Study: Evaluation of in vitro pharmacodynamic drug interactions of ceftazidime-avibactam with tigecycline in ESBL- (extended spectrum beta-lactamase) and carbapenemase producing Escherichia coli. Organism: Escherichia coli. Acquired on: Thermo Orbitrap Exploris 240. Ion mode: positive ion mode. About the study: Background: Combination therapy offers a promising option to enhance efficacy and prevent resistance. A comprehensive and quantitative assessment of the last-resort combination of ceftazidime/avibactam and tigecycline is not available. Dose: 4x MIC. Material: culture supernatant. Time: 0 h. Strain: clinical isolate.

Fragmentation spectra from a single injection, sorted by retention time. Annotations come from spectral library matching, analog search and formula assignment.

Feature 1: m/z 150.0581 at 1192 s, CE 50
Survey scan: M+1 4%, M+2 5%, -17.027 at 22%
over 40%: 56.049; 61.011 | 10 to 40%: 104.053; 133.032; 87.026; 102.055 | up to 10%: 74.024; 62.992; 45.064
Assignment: [M+H]+ of Methionine (C5H11NO2S); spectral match. CSCCC(N)C(=O)O.
Fragment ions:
  56.049 C3H6N+ (loss of C2H6O2S)
  61.011 C2H5S+ (loss of C3H7NO2)
  74.024 C2H4NO2+ (loss of C3H8S)
  87.026 C4H7S+ (loss of CH5NO2)
  102.055 C4H8NO2+ (loss of CH4S)
  104.053 C4H10NS+ (loss of CH2O2)
  133.032 C5H9O2S+ (loss of NH3)

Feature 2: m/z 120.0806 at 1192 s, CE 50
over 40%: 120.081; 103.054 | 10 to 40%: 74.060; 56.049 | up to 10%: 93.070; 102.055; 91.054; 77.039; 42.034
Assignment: Ion formula C8H10N+; adduct and structure open. Possibly formed in the source. Estimated probability 1.00.
Fragment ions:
  42.034 C2H4N+ (loss of C6H6)
  56.049 C3H6N+ (loss of C5H4)
  77.039 C6H5+ (loss of C2H5N)
  91.054 C7H7+ (loss of CH3N)
  93.070 C7H9+ (loss of HCN)
  103.054 C8H7+ (loss of NH3)
  120.081 C8H10N+ (precursor)

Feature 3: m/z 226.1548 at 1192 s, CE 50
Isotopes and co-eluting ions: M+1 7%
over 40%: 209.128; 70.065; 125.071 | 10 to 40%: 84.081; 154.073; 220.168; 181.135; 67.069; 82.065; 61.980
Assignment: Ion C11H20N3O2+, likely [M+H]+ of C11H19N3O2; structure open. Estimated probability 0.81.
Fragment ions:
  70.065 C4H8N+ (loss of C7H12N2O2)
  82.065 C5H8N+ (loss of C6H12N2O2)
  84.081 C5H10N+ (loss of C6H10N2O2)
  125.071 C6H9N2O+ (loss of C5H11NO)
  154.073 C7H10N2O2+•
  209.128 C11H17N2O2+ (loss of NH3)
Candidates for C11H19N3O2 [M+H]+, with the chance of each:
  NCCCCC1NC(=O)C2CCCN2C1=O 30%
  not listed 70%

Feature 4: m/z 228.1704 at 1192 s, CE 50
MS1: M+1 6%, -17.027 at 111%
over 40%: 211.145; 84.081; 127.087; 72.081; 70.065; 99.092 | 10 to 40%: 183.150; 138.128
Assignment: Ion formula C11H22N3O2+; adduct and structure open. Estimated probability 0.97.
Fragment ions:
  70.065 C4H8N+ (loss of C7H14N2O2)
  72.081 C4H10N+ (loss of C7H12N2O2)
  84.081 C5H10N+ (loss of C6H12N2O2)
  99.092 C5H11N2+ (loss of C6H11NO2)
  127.087 C6H11N2O+ (loss of C5H11NO)
  138.128 C9H16N+ (loss of C2H6N2O2)
  183.150 C10H19N2O+ (loss of CH3NO)
  211.145 C11H19N2O2+ (loss of NH3)

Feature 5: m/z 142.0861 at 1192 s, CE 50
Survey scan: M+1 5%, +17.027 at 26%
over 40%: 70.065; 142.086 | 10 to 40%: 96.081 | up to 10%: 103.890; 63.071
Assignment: Ion formula C7H12NO2+; adduct and structure open. Estimated probability 0.99.
Fragment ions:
  70.065 C4H8N+ (loss of C3H4O2)
  96.081 C6H10N+ (loss of CH2O2)
  142.086 C7H12NO2+ (precursor)

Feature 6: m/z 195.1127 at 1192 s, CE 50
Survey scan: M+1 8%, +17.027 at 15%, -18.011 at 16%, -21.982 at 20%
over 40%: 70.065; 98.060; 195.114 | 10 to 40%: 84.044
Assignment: Ion formula C10H15N2O2+; adduct and structure open. Estimated probability 0.99.
Fragment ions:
  70.065 C4H8N+ (loss of C6H7NO2)
  84.044 C4H6NO+ (loss of C6H9NO)
  98.060 C5H8NO+ (loss of C5H7NO)
  195.114 C10H15N2O2+ (precursor)

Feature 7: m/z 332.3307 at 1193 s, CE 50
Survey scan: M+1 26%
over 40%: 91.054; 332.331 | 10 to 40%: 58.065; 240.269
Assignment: Ion formula C23H42N+; adduct and structure open. Estimated probability 1.00.
Fragment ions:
  58.065 C3H8N+
  91.054 C7H7+
  240.269 C16H34N+ (loss of C7H8)
  332.331 C23H42N+ (precursor)

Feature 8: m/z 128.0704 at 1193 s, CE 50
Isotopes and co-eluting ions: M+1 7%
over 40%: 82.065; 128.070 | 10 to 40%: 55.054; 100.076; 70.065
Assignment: Ion formula C6H10NO2+; adduct and structure open. Estimated probability 1.00.
Fragment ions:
  55.054 C4H7+ (loss of C2H3NO2)
  70.065 C4H8N+ (loss of C2H2O2)
  82.065 C5H8N+ (loss of CH2O2)
  100.076 C5H10NO+ (loss of CO)
  128.070 C6H10NO2+ (precursor)
Candidates, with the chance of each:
  O=C(O)C1=NCCCC1 as [M+H]+ 31%
  Isoguvacine, O=C(O)C1=CCNCC1 as [M+H]+ 7%
  O=C(O)C1CCC(O)CN1 as [M+H-H2O]+ 4%
  4-Methylene-proline, C=C1CNC(C(=O)O)C1 as [M+H]+ 4%
  not listed 54%

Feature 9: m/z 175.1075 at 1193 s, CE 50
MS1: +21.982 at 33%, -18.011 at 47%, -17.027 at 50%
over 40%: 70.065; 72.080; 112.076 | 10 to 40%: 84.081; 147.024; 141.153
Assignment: Ion formula C7H15N2O3+; adduct and structure open. Estimated probability 0.99.
Fragment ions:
  70.065 C4H8N+ (loss of C3H7NO3)
  72.080 C4H10N+ (loss of C3H5NO3)
  84.081 C5H10N+ (loss of C2H5NO3)
  112.076 C6H10NO+ (loss of CH5NO2)
Candidates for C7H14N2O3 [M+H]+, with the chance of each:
  N-epsilon-Formyl-L-lysine, NC(CCCCNC=O)C(=O)O 19%
  not listed 81%

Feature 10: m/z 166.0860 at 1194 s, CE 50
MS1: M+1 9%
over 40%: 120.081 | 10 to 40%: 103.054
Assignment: Putatively Phenylalanine (C9H11NO2, [M+H]+): C(c1ccccc1)C(N)C(=O)O.
Fragment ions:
  103.054 C8H7+ (loss of CH5NO2)
  120.081 C8H10N+ (loss of CH2O2)

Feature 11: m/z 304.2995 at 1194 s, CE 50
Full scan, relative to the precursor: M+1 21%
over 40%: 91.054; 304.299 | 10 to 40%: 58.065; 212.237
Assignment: Ion formula C21H38N+; adduct and structure open. Class: Benzene and substituted derivatives. Estimated probability 1.00.
Fragment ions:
  58.065 C3H8N+
  91.054 C7H7+
  212.237 C14H30N+ (loss of C7H8)
  304.299 C21H38N+ (precursor)

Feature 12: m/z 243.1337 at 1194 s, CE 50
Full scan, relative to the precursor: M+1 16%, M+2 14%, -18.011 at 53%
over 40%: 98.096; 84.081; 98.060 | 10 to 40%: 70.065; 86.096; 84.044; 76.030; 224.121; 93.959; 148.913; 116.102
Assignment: Ion formula C11H19N2O4+; adduct and structure open. Estimated probability 0.99.
Fragment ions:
  70.065 C4H8N+ (loss of C7H11NO4)
  84.044 C4H6NO+ (loss of C7H13NO3)
  84.081 C5H10N+ (loss of C6H9NO4)
  86.096 C5H12N+ (loss of C6H7NO4)
  98.060 C5H8NO+ (loss of C6H11NO3)
  98.096 C6H12N+ (loss of C5H7NO4)
